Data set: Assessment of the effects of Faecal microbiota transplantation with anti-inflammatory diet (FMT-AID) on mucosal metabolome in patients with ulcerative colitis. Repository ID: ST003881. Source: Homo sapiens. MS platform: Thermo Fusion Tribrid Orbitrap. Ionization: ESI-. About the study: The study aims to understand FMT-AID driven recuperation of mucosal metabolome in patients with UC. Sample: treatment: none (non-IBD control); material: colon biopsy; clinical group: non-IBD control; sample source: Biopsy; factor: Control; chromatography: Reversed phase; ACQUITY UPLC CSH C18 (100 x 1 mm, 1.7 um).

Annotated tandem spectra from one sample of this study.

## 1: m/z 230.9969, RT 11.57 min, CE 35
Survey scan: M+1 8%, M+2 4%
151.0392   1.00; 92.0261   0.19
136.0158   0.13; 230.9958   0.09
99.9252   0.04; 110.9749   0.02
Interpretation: Ion C8H7O6S-, likely [M-H]- of C8H8O6S; structure open.
Candidates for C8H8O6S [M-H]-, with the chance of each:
methyl-4-hydroxybenzoate O-sulfate, COC(=O)c1ccc(OS(=O)(=O)O)cc1 0.49
Vanillin-4-sulfate, COc1cc(C=O)ccc1OS(=O)(=O)O 0.04
COC(=O)c1cccc(OS(=O)(=O)O)c1 (in silico) 0.03
none of these 0.44
Fragment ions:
92.0261 C6H4O-•
136.0158 C7H4O3-•
151.0392 C8H7O3-
230.9958 C8H7O6S- (precursor)

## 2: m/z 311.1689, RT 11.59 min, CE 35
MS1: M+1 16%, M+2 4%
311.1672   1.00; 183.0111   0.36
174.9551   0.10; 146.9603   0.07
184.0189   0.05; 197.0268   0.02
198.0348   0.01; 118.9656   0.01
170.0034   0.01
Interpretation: The ion is C17H27O3S-. Likely class: Benzene and substituted derivatives.
Fragment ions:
183.0111 C8H7O3S-
184.0189 C8H8O3S-•
197.0268 C9H9O3S-
311.1672 C17H27O3S- (precursor)

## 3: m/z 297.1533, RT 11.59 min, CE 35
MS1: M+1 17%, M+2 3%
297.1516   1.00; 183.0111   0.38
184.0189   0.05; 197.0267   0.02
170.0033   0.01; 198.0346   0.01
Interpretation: Ion C16H25O3S-, likely [M-H]- of C16H26O3S; structure open. Likely class: Benzene and substituted derivatives.
Candidates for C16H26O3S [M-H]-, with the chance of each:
4-decan-3-ylbenzenesulfonic acid, CCCCCCCC(CC)c1ccc(S(=O)(=O)O)cc1 0.19
4-decan-2-ylbenzenesulfonic acid, CCCCCCCCC(C)c1ccc(S(=O)(=O)O)cc1 0.07
4-decylbenzenesulfonic acid, CCCCCCCCCCc1ccc(S(=O)(=O)O)cc1 0.05
4-decan-5-ylbenzenesulfonic acid, CCCCCC(CCCC)c1ccc(S(=O)(=O)O)cc1 0.04
C10-LAS, CCCCCCC(CCC)c1ccc(S(=O)(=O)O)cc1 0.04
none of these 0.61
Fragment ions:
183.0111 C8H7O3S-
184.0189 C8H8O3S-•
197.0267 C9H9O3S-
297.1516 C16H25O3S- (precursor)

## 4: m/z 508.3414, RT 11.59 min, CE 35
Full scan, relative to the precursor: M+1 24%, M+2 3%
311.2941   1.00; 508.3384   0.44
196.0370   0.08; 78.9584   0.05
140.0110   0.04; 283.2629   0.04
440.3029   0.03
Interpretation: Fragments are those of a lysophosphatidylethanolamine. Mass fits LPE 20:0, C25H52NO7P, as [M-H]-.
Fragment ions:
78.9584 O3P-
196.0370 C5H11NO5P-
311.2941 C20H39O2-
508.3384 C25H51NO7P- (precursor)

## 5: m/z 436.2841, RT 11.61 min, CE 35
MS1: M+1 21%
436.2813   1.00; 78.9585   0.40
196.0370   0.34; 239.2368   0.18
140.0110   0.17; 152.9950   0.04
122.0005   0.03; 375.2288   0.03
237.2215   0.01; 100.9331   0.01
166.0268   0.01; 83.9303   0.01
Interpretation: The ion is C21H43NO6P-. Likely class: Glycerophospholipids.
Fragment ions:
78.9585 O3P-
122.0005 C2H5NO3P-
140.0110 C2H7NO4P-
152.9950 C3H6O5P-
196.0370 C5H11NO5P-
239.2368 C16H31O-
375.2288 C19H36O5P-
436.2813 C21H43NO6P- (precursor)

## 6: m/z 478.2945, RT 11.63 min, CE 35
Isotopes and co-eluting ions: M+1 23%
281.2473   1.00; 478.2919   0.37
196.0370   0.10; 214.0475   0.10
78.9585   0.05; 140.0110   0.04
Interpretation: Level 3: LPE 18:1 | C23H46NO7P | [M-H]-.
Fragment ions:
78.9585 O3P-
196.0370 C5H11NO5P-
214.0475 C5H13NO6P-
281.2473 C18H33O2-
478.2919 C23H45NO7P- (precursor)

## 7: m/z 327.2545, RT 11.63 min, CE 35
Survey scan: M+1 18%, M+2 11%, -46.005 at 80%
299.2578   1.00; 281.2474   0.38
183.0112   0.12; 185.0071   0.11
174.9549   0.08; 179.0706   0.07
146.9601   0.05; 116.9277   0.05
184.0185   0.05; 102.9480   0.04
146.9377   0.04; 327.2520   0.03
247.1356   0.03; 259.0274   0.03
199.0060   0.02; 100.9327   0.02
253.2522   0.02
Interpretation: The ion is C19H35O4-. Likely class: Fatty Acyls.
Fragment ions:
281.2474 C18H33O2-
299.2578 C18H35O3-
327.2520 C19H35O4- (precursor)

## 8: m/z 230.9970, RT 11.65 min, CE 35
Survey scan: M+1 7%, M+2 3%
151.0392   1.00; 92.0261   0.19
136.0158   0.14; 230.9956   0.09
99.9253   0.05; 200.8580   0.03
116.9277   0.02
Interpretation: Ion C8H7O6S-, likely [M-H]- of C8H8O6S; structure open.
Candidates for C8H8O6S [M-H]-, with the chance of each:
methyl-4-hydroxybenzoate O-sulfate, COC(=O)c1ccc(OS(=O)(=O)O)cc1 0.49
Vanillin-4-sulfate, COc1cc(C=O)ccc1OS(=O)(=O)O 0.04
COC(=O)c1cccc(OS(=O)(=O)O)c1 (in silico) 0.03
none of these 0.44
Fragment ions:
92.0261 C6H4O-•
136.0158 C7H4O3-•
151.0392 C8H7O3-
230.9956 C8H7O6S- (precursor)

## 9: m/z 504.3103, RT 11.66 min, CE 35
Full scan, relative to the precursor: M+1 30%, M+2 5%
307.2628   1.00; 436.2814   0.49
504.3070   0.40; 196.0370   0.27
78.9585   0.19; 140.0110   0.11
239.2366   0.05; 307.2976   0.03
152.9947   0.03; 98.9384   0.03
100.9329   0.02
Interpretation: lysophosphatidylethanolamine; LPE 20:2; C25H48NO7P; [M-H]-.
Fragment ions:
78.9585 O3P-
140.0110 C2H7NO4P-
196.0370 C5H11NO5P-
239.2366 C16H31O-
307.2628 C20H35O2-
436.2814 C21H43NO6P-
504.3070 C25H47NO7P- (precursor)

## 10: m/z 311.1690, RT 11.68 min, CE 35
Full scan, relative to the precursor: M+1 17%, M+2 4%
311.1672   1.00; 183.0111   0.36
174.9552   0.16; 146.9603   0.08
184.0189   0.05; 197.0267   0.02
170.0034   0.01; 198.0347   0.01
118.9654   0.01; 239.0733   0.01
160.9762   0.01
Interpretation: The ion is C17H27O3S-.
Fragment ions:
183.0111 C8H7O3S-
184.0189 C8H8O3S-•
197.0267 C9H9O3S-
311.1672 C17H27O3S- (precursor)

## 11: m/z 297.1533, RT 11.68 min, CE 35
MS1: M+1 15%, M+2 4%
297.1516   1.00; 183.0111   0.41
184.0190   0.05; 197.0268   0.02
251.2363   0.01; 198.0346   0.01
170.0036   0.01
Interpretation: Ion C16H25O3S-, likely [M-H]- of C16H26O3S; structure open. Likely class: Benzene and substituted derivatives.
Candidates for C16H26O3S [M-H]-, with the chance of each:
4-decan-3-ylbenzenesulfonic acid, CCCCCCCC(CC)c1ccc(S(=O)(=O)O)cc1 0.19
4-decan-2-ylbenzenesulfonic acid, CCCCCCCCC(C)c1ccc(S(=O)(=O)O)cc1 0.07
4-decylbenzenesulfonic acid, CCCCCCCCCCc1ccc(S(=O)(=O)O)cc1 0.05
4-decan-5-ylbenzenesulfonic acid, CCCCCC(CCCC)c1ccc(S(=O)(=O)O)cc1 0.04
C10-LAS, CCCCCCC(CCC)c1ccc(S(=O)(=O)O)cc1 0.04
none of these 0.61
Fragment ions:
183.0111 C8H7O3S-
184.0190 C8H8O3S-•
197.0268 C9H9O3S-
297.1516 C16H25O3S- (precursor)

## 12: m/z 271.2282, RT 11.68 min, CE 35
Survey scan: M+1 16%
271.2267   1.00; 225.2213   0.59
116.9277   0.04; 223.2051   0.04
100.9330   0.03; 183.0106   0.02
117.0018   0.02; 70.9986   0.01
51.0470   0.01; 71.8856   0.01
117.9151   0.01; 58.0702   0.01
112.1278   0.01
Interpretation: The ion is C16H31O3-. Likely class: Fatty Acyls.
Fragment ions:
223.2051 C15H27O-
225.2213 C15H29O-
271.2267 C16H31O3- (precursor)

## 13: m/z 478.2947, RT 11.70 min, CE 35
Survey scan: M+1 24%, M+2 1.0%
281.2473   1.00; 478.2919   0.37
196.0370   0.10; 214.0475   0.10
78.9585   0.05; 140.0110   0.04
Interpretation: Fragments are those of a lysophosphatidylethanolamine. Mass fits LPE 18:1, C23H46NO7P, as [M-H]-. Double-bond position and branching are not determined.
Fragment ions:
78.9585 O3P-
140.0110 C2H7NO4P-
196.0370 C5H11NO5P-
214.0475 C5H13NO6P-
281.2473 C18H33O2-
478.2919 C23H45NO7P- (precursor)

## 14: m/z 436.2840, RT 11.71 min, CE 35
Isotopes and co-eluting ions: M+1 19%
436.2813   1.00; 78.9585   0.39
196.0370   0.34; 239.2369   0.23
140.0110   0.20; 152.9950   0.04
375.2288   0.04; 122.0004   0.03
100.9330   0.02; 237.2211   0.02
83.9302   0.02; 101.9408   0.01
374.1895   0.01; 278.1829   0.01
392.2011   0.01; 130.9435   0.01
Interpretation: The ion is C21H43NO6P-. Likely class: Glycerophospholipids.
Fragment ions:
78.9585 O3P-
122.0004 C2H5NO3P-
140.0110 C2H7NO4P-
152.9950 C3H6O5P-
196.0370 C5H11NO5P-
239.2369 C16H31O-
375.2288 C19H36O5P-
436.2813 C21H43NO6P- (precursor)

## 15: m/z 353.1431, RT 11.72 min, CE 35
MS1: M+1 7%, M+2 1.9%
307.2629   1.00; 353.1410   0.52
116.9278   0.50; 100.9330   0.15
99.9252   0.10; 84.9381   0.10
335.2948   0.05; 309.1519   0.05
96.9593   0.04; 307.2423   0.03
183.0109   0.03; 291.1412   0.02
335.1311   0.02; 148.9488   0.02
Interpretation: Not annotated.

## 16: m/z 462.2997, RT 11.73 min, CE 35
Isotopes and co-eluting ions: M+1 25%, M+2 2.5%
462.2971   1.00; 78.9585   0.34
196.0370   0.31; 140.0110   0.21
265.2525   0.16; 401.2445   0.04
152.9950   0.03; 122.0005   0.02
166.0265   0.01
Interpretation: The ion is C23H45NO6P-. Likely class: Glycerophospholipids.
Fragment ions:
78.9585 O3P-
122.0005 C2H5NO3P-
140.0110 C2H7NO4P-
152.9950 C3H6O5P-
196.0370 C5H11NO5P-
265.2525 C18H33O-
401.2445 C21H38O5P-
462.2971 C23H45NO6P- (precursor)

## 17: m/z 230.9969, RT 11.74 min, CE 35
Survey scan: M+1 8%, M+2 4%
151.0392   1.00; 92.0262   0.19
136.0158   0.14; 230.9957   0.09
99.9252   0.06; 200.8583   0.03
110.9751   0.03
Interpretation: Ion C8H7O6S-, likely [M-H]- of C8H8O6S; structure open.
Candidates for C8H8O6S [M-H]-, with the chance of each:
methyl-4-hydroxybenzoate O-sulfate, COC(=O)c1ccc(OS(=O)(=O)O)cc1 0.49
Vanillin-4-sulfate, COc1cc(C=O)ccc1OS(=O)(=O)O 0.04
COC(=O)c1cccc(OS(=O)(=O)O)c1 (in silico) 0.03
none of these 0.44
Fragment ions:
92.0262 C6H4O-•
136.0158 C7H4O3-•
151.0392 C8H7O3-
230.9957 C8H7O6S- (precursor)

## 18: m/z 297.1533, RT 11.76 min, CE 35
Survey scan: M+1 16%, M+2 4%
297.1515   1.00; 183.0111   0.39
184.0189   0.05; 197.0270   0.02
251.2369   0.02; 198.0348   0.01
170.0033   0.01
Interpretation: Ion C16H25O3S-, likely [M-H]- of C16H26O3S; structure open. Likely class: Benzene and substituted derivatives.
Candidates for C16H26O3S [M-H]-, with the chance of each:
4-decan-3-ylbenzenesulfonic acid, CCCCCCCC(CC)c1ccc(S(=O)(=O)O)cc1 0.19
4-decan-2-ylbenzenesulfonic acid, CCCCCCCCC(C)c1ccc(S(=O)(=O)O)cc1 0.07
4-decylbenzenesulfonic acid, CCCCCCCCCCc1ccc(S(=O)(=O)O)cc1 0.05
4-decan-5-ylbenzenesulfonic acid, CCCCCC(CCCC)c1ccc(S(=O)(=O)O)cc1 0.04
C10-LAS, CCCCCCC(CCC)c1ccc(S(=O)(=O)O)cc1 0.04
none of these 0.61
Fragment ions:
183.0111 C8H7O3S-
184.0189 C8H8O3S-•
197.0270 C9H9O3S-
297.1515 C16H25O3S- (precursor)

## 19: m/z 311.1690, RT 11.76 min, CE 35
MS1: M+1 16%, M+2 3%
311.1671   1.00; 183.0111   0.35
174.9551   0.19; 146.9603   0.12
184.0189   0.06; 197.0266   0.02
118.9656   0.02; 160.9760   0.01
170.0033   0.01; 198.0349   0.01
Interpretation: The ion is C17H27O3S-. Likely class: Benzene and substituted derivatives.
Fragment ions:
183.0111 C8H7O3S-
184.0189 C8H8O3S-•
197.0266 C9H9O3S-
311.1671 C17H27O3S- (precursor)

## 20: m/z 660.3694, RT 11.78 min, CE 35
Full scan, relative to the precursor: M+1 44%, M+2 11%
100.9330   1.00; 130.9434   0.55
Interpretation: No confident match or formula.

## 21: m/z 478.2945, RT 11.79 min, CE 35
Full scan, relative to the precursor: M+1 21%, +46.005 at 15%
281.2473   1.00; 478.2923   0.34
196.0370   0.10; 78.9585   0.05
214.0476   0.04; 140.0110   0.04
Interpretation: [M-H]- of LPE 18:1, C23H46NO7P (rule-based lipid annotation).
Fragment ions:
78.9585 O3P-
140.0110 C2H7NO4P-
196.0370 C5H11NO5P-
214.0476 C5H13NO6P-
281.2473 C18H33O2-
478.2923 C23H45NO7P- (precursor)

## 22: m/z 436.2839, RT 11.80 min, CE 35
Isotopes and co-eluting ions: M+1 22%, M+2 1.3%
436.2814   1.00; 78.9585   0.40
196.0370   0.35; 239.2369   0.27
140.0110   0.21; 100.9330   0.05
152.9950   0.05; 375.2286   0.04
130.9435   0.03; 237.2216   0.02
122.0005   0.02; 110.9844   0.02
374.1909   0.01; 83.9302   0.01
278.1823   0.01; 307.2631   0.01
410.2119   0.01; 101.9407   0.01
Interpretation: The ion is C21H43NO6P-. Likely class: Glycerophospholipids.
Fragment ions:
78.9585 O3P-
110.9844 CH4O4P-
122.0005 C2H5NO3P-
140.0110 C2H7NO4P-
152.9950 C3H6O5P-
196.0370 C5H11NO5P-
237.2216 C16H29O-
239.2369 C16H31O-
375.2286 C19H36O5P-
436.2814 C21H43NO6P- (precursor)

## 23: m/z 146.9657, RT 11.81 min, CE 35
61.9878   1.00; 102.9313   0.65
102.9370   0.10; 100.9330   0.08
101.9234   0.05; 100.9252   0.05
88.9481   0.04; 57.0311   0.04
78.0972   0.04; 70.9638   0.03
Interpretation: Not annotated.

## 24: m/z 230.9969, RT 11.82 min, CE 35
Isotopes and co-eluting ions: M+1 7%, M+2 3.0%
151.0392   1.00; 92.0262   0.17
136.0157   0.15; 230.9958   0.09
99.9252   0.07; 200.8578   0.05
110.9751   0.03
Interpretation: Ion C8H7O6S-, likely [M-H]- of C8H8O6S; structure open.
Candidates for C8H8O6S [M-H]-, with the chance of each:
methyl-4-hydroxybenzoate O-sulfate, COC(=O)c1ccc(OS(=O)(=O)O)cc1 0.49
Vanillin-4-sulfate, COc1cc(C=O)ccc1OS(=O)(=O)O 0.04
COC(=O)c1cccc(OS(=O)(=O)O)c1 (in silico) 0.03
none of these 0.44
Fragment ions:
92.0262 C6H4O-•
136.0157 C7H4O3-•
151.0392 C8H7O3-
230.9958 C8H7O6S- (precursor)

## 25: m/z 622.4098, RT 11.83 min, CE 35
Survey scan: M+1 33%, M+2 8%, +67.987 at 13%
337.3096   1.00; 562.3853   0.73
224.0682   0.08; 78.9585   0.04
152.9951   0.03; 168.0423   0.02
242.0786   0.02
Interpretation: Fragments are those of a lysophosphatidylcholine. Mass fits LPC 22:1, C30H60NO7P, as [M+HCOO]-.
Fragment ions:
224.0682 C7H15NO5P-
337.3096 C22H41O2-
562.3853 C29H57NO7P-

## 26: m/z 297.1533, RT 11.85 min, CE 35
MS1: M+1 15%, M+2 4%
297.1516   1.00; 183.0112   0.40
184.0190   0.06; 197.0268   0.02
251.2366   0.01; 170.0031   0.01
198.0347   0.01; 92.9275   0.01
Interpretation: Ion C16H25O3S-, likely [M-H]- of C16H26O3S; structure open. Likely class: Benzene and substituted derivatives.
Candidates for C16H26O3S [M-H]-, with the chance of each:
4-decan-3-ylbenzenesulfonic acid, CCCCCCCC(CC)c1ccc(S(=O)(=O)O)cc1 0.19
4-decan-2-ylbenzenesulfonic acid, CCCCCCCCC(C)c1ccc(S(=O)(=O)O)cc1 0.07
4-decylbenzenesulfonic acid, CCCCCCCCCCc1ccc(S(=O)(=O)O)cc1 0.05
4-decan-5-ylbenzenesulfonic acid, CCCCCC(CCCC)c1ccc(S(=O)(=O)O)cc1 0.04
C10-LAS, CCCCCCC(CCC)c1ccc(S(=O)(=O)O)cc1 0.04
none of these 0.61
Fragment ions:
183.0112 C8H7O3S-
184.0190 C8H8O3S-•
197.0268 C9H9O3S-
297.1516 C16H25O3S- (precursor)

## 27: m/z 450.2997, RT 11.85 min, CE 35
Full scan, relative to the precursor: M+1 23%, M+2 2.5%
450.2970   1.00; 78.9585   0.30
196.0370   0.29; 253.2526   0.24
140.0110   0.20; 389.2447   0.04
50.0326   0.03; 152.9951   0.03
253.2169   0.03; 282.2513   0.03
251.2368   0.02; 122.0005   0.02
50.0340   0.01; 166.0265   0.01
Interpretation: The ion is C22H45NO6P-.
Fragment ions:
78.9585 O3P-
122.0005 C2H5NO3P-
140.0110 C2H7NO4P-
152.9951 C3H6O5P-
196.0370 C5H11NO5P-
251.2368 C17H31O-
253.2526 C17H33O-
389.2447 C20H38O5P-
450.2970 C22H45NO6P- (precursor)

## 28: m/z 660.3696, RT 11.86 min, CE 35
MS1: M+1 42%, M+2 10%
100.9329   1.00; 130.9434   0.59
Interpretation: No confident match or formula.

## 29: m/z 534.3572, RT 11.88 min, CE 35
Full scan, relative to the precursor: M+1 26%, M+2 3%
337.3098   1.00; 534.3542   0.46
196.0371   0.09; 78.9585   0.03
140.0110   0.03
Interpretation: [M-H]- of LPE 22:1, C27H54NO7P (rule-based lipid annotation).
Fragment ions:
196.0371 C5H11NO5P-
337.3098 C22H41O2-
534.3542 C27H53NO7P- (precursor)
